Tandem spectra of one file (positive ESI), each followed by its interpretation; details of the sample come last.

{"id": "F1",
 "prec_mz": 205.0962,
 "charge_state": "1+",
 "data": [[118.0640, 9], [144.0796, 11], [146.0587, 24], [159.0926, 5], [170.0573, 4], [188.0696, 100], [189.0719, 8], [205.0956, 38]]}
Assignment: Putatively Tryptophan (C11H12N2O2, [M+H]+): NC(Cc1c[nH]c2ccccc12)C(=O)O The isomer O=C(O)CNCc1c[nH]c2ccccc12 fits about as well. Class: Indoles and derivatives. Eluted at 82 s.
Assigned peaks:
118.0640 C8H8N+
144.0796 C10H10N+
146.0587 C9H8NO+
188.0696 C11H10NO2+
205.0956 C11H13N2O2+ precursor

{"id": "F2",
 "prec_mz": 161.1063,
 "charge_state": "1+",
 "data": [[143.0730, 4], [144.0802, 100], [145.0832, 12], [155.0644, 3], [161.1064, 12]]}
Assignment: Ion C10H13N2+, likely [M+H]+ of C10H12N2; structure open. Likely class: Indoles and derivatives. Confidence 0.97. Eluted at 90 s.
Assigned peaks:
144.0802 C10H10N+
161.1064 C10H13N2+ precursor
Possible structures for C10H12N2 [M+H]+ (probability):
Tryptamine, NCCc1c[nH]c2ccccc12, p=20%
something else, p=80%

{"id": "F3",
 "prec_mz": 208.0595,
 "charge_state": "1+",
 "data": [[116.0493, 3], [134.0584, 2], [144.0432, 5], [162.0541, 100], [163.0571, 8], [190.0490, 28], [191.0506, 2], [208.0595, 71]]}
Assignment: Ion formula C10H10NO4+; adduct and structure open. Confidence 1.00. Eluted at 93 s.
Assigned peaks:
144.0432 C9H6NO+
162.0541 C9H8NO2+
190.0490 C10H8NO3+
208.0595 C10H10NO4+ precursor

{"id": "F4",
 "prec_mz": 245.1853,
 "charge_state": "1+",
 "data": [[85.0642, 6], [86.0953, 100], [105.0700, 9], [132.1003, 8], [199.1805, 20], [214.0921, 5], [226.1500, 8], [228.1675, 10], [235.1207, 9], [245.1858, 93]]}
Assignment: Ion C12H25N2O3+, likely [M+H]+ of C12H24N2O3; structure open. Likely class: Carboxylic acids and derivatives. Confidence 0.94. Eluted at 100 s.
Assigned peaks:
85.0642 C5H9O+
86.0953 C5H12N+
105.0700 C8H9+
132.1003 C6H14NO2+
245.1858 C12H25N2O3+ precursor
Possible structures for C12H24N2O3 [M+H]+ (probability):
Leucylleucine, CC(C)CC(N)C(=O)NC(CC(C)C)C(=O)O, p=26%
H-Leu-Ile-OH, CCC(C)C(NC(=O)C(N)CC(C)C)C(=O)O, p=14%
H-Ile-Leu-OH, CCC(C)C(N)C(=O)NC(CC(C)C)C(=O)O, p=6%
something else, p=54%

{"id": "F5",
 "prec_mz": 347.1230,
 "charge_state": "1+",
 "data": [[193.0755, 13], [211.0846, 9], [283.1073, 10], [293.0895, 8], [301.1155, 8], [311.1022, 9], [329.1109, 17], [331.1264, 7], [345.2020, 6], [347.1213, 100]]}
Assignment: Ion formula C17H19N2O6+; adduct and structure open. Confidence 0.99. Eluted at 103 s.
Assigned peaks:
193.0755 C13H9N2+
211.0846 C13H11N2O+
283.1073 C16H15N2O3+
293.0895 C17H13N2O3+
301.1155 C16H17N2O4+
311.1022 C17H15N2O4+
329.1109 C17H17N2O5+
347.1213 C17H19N2O6+ precursor
Possible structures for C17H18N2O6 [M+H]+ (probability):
Nifedipine, COC(=O)C1=C(C)NC(C)=C(C(=O)OC)C1c1ccccc1[N+](=O)[O-], p=10%
something else, p=90%

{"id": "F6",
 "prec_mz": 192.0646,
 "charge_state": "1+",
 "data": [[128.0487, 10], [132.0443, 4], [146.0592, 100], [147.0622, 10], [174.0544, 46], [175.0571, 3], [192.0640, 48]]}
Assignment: Ion formula C10H10NO3+; adduct and structure open. Likely class: Indoles and derivatives. Confidence 1.00. Eluted at 116 s.
Assigned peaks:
128.0487 C9H6N+
146.0592 C9H8NO+
174.0544 C10H8NO2+
192.0640 C10H10NO3+ precursor

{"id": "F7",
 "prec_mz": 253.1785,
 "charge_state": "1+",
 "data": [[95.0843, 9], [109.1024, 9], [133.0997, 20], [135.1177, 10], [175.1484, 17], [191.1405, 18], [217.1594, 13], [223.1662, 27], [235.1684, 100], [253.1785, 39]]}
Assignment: Ion formula C15H25O3+; adduct and structure open. Confidence 0.98. Eluted at 124 s.
Assigned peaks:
95.0843 C7H11+
133.0997 C10H13+
235.1684 C15H23O2+
253.1785 C15H25O3+ precursor

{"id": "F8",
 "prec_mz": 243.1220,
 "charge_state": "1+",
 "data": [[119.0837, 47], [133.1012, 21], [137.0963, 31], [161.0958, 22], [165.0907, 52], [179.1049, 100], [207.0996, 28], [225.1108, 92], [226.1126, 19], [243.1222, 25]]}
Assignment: Ion formula C12H19O5+; adduct and structure open. Another ion of the same compound would help confirm this. Confidence 0.98. Eluted at 130 s.
Assigned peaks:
133.1012 C10H13+
137.0963 C9H13O+
161.0958 C11H13O+
165.0907 C10H13O2+
179.1049 C11H15O2+
207.0996 C12H15O3+
225.1108 C12H17O4+
243.1222 C12H19O5+ precursor

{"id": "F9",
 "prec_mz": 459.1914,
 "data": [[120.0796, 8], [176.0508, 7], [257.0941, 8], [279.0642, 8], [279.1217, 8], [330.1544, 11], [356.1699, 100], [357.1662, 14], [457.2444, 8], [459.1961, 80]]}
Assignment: Not annotated. Eluted at 139 s.

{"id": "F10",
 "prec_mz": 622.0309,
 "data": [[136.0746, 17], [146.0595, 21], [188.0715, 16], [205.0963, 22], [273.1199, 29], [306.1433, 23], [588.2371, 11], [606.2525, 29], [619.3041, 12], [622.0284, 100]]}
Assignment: Unassigned. Eluted at 156 s.

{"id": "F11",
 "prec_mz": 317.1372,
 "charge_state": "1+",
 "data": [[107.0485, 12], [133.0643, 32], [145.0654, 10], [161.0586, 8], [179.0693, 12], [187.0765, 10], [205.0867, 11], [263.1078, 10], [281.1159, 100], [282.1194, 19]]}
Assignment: Ion formula C18H21O5+; adduct and structure open. Another ion of the same compound would help confirm this. Confidence 0.90. Eluted at 166 s.
Assigned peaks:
107.0485 C7H7O+
133.0643 C9H9O+
161.0586 C10H9O2+
179.0693 C10H11O3+
281.1159 C18H17O3+

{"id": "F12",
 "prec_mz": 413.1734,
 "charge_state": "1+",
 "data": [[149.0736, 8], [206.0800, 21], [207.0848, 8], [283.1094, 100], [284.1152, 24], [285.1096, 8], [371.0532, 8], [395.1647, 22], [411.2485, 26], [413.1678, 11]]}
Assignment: Ion C19H29N2O6S+, likely [M+H]+ of C19H28N2O6S; structure open. Confidence 0.92. Eluted at 166 s.
Assigned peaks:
149.0736 C5H13N2OS+
206.0800 C11H12NO3+
283.1094 C13H19N2O3S+
413.1678 C19H29N2O6S+ precursor
Possible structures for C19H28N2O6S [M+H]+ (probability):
CC(C)(CO)C(O)C(=O)NCCC(=O)NCCSC(=O)Cc1ccc(O)cc1 (in silico), p=19%
something else, p=81%

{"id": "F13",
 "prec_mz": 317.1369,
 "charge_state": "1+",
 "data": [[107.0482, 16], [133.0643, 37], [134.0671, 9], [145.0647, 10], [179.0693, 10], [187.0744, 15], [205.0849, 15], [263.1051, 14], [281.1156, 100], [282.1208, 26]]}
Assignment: Ion C18H21O5+, likely [M+H]+ of C18H20O5; structure open. Confidence 0.96. Eluted at 167 s.
Assigned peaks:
107.0482 C7H7O+
133.0643 C9H9O+
145.0647 C10H9O+
179.0693 C10H11O3+
187.0744 C12H11O2+
205.0849 C12H13O3+
263.1051 C18H15O2+
281.1156 C18H17O3+

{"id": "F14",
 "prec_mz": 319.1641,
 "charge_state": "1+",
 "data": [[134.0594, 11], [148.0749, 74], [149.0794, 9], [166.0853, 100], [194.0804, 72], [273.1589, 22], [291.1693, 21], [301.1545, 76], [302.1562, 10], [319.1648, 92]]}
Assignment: Ion C17H23N2O4+, likely [M+H]+ of C17H22N2O4; structure open. Confidence 0.96. Eluted at 188 s.
Assigned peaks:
134.0594 C8H8NO+
148.0749 C9H10NO+
166.0853 C9H12NO2+
194.0804 C10H12NO3+
273.1589 C16H21N2O2+
291.1693 C16H23N2O3+
319.1648 C17H23N2O4+ precursor

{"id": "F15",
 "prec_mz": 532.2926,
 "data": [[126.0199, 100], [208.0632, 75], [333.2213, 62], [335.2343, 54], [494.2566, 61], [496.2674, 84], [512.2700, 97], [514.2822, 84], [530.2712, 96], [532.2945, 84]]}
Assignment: Unassigned. Eluted at 190 s.

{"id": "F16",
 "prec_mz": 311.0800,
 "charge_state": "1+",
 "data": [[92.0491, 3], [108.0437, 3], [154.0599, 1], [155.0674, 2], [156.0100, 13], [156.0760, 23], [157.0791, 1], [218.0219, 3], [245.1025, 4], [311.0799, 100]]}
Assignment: Neutral formula C12H14N4O4S ([M+H]+); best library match Sulfadimethoxine, SMILES COc1cc(NS(=O)(=O)c2ccc(N)cc2)nc(OC)n1. Alternative with the same formula: Sulfadoxine (COc1ncnc(NS(=O)(=O)c2ccc(N)cc2)c1OC). Class: Benzene and substituted derivatives. Eluted at 192 s.
Assigned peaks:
92.0491 C6H6N+
108.0437 C6H6NO+
154.0599 C6H8N3O2+
156.0100 C6H6NO2S+
156.0760 C6H10N3O2+
218.0219 C6H8N3O4S+
245.1025 C12H13N4O2+
311.0799 C12H15N4O4S+ precursor

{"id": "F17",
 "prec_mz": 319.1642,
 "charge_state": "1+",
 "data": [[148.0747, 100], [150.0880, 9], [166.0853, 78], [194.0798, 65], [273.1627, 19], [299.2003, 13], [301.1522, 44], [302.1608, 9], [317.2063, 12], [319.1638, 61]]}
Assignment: Ion C17H23N2O4+, likely [M+H]+ of C17H22N2O4; structure open. Confidence 0.92. Eluted at 197 s.
Assigned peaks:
148.0747 C9H10NO+
166.0853 C9H12NO2+
194.0798 C10H12NO3+
301.1522 C17H21N2O3+
319.1638 C17H23N2O4+ precursor

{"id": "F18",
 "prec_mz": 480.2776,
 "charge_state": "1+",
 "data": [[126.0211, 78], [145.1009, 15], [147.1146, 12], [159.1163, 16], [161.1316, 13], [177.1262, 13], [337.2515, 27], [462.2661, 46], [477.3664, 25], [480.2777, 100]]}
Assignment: Ion formula C26H42NO5S+; adduct and structure open. Likely class: Steroids and steroid derivatives. Confidence 0.97. Eluted at 218 s.
Assigned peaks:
126.0211 C2H8NO3S+
145.1009 C11H13+
159.1163 C12H15+
161.1316 C12H17+
177.1262 C12H17O+
337.2515 C24H33O+
462.2661 C26H40NO4S+
480.2777 C26H42NO5S+ precursor

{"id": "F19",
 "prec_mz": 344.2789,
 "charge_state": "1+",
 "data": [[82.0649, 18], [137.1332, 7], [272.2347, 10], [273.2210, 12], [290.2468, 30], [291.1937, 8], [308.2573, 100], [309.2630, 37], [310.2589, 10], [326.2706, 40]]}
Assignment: Ion formula C19H38NO4+; adduct and structure open. Confidence 0.98. Eluted at 222 s.
Assigned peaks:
82.0649 C5H8N+
273.2210 C19H29O+
290.2468 C19H32NO+
308.2573 C19H34NO2+

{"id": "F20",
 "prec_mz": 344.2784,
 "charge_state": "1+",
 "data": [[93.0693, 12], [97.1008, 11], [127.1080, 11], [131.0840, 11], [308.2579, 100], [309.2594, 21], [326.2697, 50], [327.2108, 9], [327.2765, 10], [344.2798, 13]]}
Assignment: Ion formula C19H38NO4+; adduct and structure open. Confidence 0.98. Eluted at 224 s.
Assigned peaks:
93.0693 C7H9+
97.1008 C7H13+
131.0840 C10H11+
308.2579 C19H34NO2+
344.2798 C19H38NO4+ precursor

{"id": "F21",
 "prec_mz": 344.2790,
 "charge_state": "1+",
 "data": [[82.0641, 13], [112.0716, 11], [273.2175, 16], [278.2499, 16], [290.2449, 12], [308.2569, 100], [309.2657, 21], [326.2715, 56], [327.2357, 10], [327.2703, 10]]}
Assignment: Ion formula C19H38NO4+; adduct and structure open. Confidence 0.98. Eluted at 224 s.
Assigned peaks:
82.0641 C5H8N+
308.2569 C19H34NO2+

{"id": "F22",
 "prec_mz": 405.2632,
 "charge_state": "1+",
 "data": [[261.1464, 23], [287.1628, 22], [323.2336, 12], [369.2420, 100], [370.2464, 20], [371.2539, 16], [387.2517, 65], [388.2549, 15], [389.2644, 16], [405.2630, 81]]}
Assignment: Ion formula C24H37O5+; adduct and structure open. Confidence 1.00. Eluted at 227 s.
Assigned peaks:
261.1464 C16H21O3+
287.1628 C18H23O3+
369.2420 C24H33O3+
387.2517 C24H35O4+
405.2630 C24H37O5+ precursor
Possible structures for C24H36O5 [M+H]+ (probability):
2beta,3beta-Dihydroxy-6-oxo-5alpha-chol-7-en-24-oic acid, CC(CCC(=O)O)C1CCC2C3=CC(=O)C4CC(O)C(O)CC4(C)C3CCC21C, p=15%
3alpha,11-Dihydroxy-12-oxo-5beta-chol-9(11)-en-24-oic Acid, CC(CCC(=O)O)C1CCC2C3CCC4CC(O)CCC4(C)C3=C(O)C(=O)C12C, p=6%
3alpha-Hydroxy-1,7-dioxo-5beta-cholan-24-oic Acid, CC(CCC(=O)O)C1CCC2C3C(=O)CC4CC(O)CC(=O)C4(C)C3CCC12C, p=3%
something else, p=76%

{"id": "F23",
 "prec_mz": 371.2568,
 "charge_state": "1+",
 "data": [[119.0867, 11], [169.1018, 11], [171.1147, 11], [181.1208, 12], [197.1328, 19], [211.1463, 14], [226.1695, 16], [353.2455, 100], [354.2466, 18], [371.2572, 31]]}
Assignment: Ion formula C24H35O3+; adduct and structure open. Confidence 0.96. Eluted at 234 s.
Assigned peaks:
181.1208 C11H17O2+
211.1463 C16H19+
226.1695 C17H22+•
353.2455 C24H33O2+
371.2572 C24H35O3+ precursor

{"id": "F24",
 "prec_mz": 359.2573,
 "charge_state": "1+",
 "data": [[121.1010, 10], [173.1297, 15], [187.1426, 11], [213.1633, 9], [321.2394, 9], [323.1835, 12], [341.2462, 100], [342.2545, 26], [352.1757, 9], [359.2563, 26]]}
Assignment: Ion formula C23H35O3+; adduct and structure open. Confidence 0.98. Eluted at 235 s.
Assigned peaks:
121.1010 C9H13+
213.1633 C16H21+
341.2462 C23H33O2+
342.2545 C23H34O2+•
359.2563 C23H35O3+ precursor
Possible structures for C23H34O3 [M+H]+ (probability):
11beta-Hydroxy-6alpha,11-dimethylpregn-4-ene-3,20-dione, CC(=O)C1CCC2C3CC(C)C4=CC(=O)CCC4(C)C3C(C)(O)CC12C, p=14%
CC(=O)C1CCC2(C)C(CCC3C4CCC(C(C)=O)C4(C)CC(=O)C32)C1, p=4%
something else, p=82%

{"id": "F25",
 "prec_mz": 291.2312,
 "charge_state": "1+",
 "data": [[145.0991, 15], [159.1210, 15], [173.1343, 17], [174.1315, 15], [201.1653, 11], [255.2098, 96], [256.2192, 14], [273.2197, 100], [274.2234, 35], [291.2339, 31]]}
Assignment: Ion formula C19H31O2+; adduct and structure open. Likely class: Steroids and steroid derivatives. Confidence 1.00. Eluted at 239 s.
Assigned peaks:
255.2098 C19H27+
273.2197 C19H29O+
Possible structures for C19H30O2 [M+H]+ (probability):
androst-5-en-3beta,17beta-diol, CC12CCC(O)CC1=CCC1C2CCC2(C)C(O)CCC12, p=35%
Androsterone, CC12CCC3C(CCC4CC(O)CCC43C)C1CCC2=O, p=6%
CC12CCC(O)CC1CCC1C2=CCC2(C)C(O)CCC12 (in silico), p=3%
something else, p=56%

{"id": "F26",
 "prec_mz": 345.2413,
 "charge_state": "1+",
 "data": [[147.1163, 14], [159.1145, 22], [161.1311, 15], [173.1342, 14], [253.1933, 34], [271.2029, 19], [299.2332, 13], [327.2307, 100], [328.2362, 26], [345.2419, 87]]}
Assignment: Ion formula C22H33O3+; adduct and structure open. Confidence 1.00. Eluted at 242 s.
Assigned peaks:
147.1163 C11H15+
161.1311 C12H17+
253.1933 C19H25+
327.2307 C22H31O2+
345.2419 C22H33O3+ precursor

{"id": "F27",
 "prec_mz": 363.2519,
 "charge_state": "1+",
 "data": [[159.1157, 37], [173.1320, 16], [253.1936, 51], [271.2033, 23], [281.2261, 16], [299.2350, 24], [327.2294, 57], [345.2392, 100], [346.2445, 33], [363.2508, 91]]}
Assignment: Ion formula C22H35O4+; adduct and structure open. Likely class: Steroids and steroid derivatives. Confidence 1.00. Eluted at 247 s.
Assigned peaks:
159.1157 C12H15+
173.1320 C13H17+
253.1936 C19H25+
271.2033 C19H27O+
281.2261 C21H29+
299.2350 C21H31O+
327.2294 C22H31O2+
345.2392 C22H33O3+
363.2508 C22H35O4+ precursor

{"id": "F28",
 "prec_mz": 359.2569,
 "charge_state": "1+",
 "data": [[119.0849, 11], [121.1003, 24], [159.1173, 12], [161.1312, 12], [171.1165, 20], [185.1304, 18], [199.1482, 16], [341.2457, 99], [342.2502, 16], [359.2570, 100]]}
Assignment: Ion formula C23H35O3+; adduct and structure open. Confidence 1.00. Eluted at 248 s.
Assigned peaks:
119.0849 C9H11+
121.1003 C9H13+
161.1312 C12H17+
171.1165 C13H15+
341.2457 C23H33O2+
359.2570 C23H35O3+ precursor

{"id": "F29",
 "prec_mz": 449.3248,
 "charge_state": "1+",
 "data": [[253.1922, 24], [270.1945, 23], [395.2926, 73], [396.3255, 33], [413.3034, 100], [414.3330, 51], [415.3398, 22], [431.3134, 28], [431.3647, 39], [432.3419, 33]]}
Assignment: Ion formula C27H45O5+; adduct and structure open. Likely class: Steroids and steroid derivatives. Confidence 0.99. Eluted at 248 s.
Assigned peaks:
395.2926 C27H39O2+
413.3034 C27H41O3+
431.3134 C27H43O4+

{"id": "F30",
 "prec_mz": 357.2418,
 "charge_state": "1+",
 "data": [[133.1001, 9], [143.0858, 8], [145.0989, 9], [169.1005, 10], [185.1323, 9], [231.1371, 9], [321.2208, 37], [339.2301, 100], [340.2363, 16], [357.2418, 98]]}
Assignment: Ion formula C23H33O3+; adduct and structure open. Likely class: Steroids and steroid derivatives. Confidence 1.00. Eluted at 255 s.
Assigned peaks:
133.1001 C10H13+
143.0858 C11H11+
169.1005 C13H13+
185.1323 C14H17+
231.1371 C15H19O2+
321.2208 C23H29O+
339.2301 C23H31O2+
357.2418 C23H33O3+ precursor
Possible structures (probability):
Digitoxigenin, CC12CCC(O)CC1CCC1C2CCC2(C)C(C3=CC(=O)OC3)CCC12O as [M+H-H2O]+, p=10%
beta-Anhydroepidigitoxigenin, CC12CCC3C(CCC4CC(O)CCC43C)C1=CCC2C1=CC(=O)OC1 as [M+H]+, p=8%
CC12CCC(O)CC1=CCC1C2CCC2(C)C1C1CC1C21CCC(=O)O1 as [M+H]+, p=3%
something else, p=79%

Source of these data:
Species: Mus musculus
Acquired on: maXis
Treatment: poly I:C, no Streptococcus
Material: feces
Title: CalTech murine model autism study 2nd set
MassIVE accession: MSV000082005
